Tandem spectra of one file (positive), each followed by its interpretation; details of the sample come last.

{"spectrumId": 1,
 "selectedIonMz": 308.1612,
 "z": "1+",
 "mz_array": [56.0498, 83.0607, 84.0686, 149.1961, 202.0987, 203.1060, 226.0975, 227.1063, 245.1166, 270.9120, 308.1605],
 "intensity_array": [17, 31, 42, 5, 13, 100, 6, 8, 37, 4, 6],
 "ann": ["C3H6N+", "C4H7N2+", "", "", "C11H12N3O+", "C11H13N3O+•", "C13H12N3O+", "", "C13H15N3O2+•", "", "C15H22N3O4+ precursor"]}
Annotation: Formula C15H21N3O4 ([M+H]+), rings plus double bonds: 7. No structure assigned. Observed at 451 s.

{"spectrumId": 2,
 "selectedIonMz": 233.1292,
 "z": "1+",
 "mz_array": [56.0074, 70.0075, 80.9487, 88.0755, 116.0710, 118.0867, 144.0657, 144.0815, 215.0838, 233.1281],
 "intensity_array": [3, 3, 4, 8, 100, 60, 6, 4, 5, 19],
 "ann": ["", "", "", "C4H10NO+", "C5H10NO2+", "C5H12NO2+", "", "C10H10N+", "", "C13H17N2O2+ precursor"]}
Annotation: Best ion formula, uncertain: C13H17N2O2+. Confidence 0.57. Observed at 471 s.

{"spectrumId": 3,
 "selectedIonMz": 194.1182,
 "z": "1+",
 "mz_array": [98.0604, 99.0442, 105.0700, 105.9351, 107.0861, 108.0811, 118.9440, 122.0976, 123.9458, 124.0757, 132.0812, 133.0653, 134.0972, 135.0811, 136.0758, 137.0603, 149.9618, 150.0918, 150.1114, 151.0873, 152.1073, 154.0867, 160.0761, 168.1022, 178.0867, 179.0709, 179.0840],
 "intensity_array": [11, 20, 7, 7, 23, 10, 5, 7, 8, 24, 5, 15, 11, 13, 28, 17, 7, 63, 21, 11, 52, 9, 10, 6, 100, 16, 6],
 "ann": ["C5H8NO+", "C5H7O2+", "C8H9+", "", "C8H11+", "C7H10N+", "", "C8H12N+", "", "C7H10NO+", "C9H10N+", "C9H9O+", "C9H12N+", "C9H11O+", "C8H10NO+", "C8H9O2+", "", "C9H12NO+", "", "", "C9H14NO+", "C8H12NO2+", "C10H10NO+", "C9H14NO2+", "C10H12NO2+", "", ""]}
Annotation: Ion formula C11H16NO2+; adduct and structure open. Confidence 0.94. Observed at 491 s.

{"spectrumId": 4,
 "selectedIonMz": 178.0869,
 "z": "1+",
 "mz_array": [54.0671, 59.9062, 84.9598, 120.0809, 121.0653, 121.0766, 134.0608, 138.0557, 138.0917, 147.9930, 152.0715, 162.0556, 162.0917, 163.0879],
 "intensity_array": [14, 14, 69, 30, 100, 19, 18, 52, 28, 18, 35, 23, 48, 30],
 "ann": ["", "", "", "C8H10N+", "C8H9O+", "", "C8H8NO+", "C7H8NO2+", "", "", "C8H10NO2+", "C9H8NO2+", "", ""]}
Annotation: Ion formula C10H12NO2+; adduct and structure open. Confidence 0.97. Observed at 492 s.

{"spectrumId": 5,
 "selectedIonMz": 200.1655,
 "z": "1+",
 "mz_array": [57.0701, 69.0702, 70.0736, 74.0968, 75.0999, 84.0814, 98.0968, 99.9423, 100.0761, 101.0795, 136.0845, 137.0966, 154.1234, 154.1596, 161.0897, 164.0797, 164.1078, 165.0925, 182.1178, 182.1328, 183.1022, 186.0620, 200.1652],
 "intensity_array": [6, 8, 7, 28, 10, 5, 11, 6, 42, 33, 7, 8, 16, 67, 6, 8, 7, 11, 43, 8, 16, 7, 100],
 "ann": ["C4H9+", "C5H9+", "", "C4H12N+", "", "C5H10N+", "C6H12N+", "", "C5H10NO+", "", "", "C9H13O+", "C9H16NO+", "C10H20N+", "", "", "", "", "", "", "", "", "C11H22NO2+ precursor"]}
Annotation: Ion C11H22NO2+, likely [M+H]+ of C11H21NO2; structure open. Likely class: Carboxylic acids and derivatives. Confidence 0.95. Observed at 502 s.

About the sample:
MS platform: Q Exactive
Study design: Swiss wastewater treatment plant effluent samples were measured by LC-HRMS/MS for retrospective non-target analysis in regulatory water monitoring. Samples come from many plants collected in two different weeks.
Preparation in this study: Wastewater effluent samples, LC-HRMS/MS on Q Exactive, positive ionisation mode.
Method: positive mode LC-MS/MS Q Exactive
Material: wastewater effluent
Data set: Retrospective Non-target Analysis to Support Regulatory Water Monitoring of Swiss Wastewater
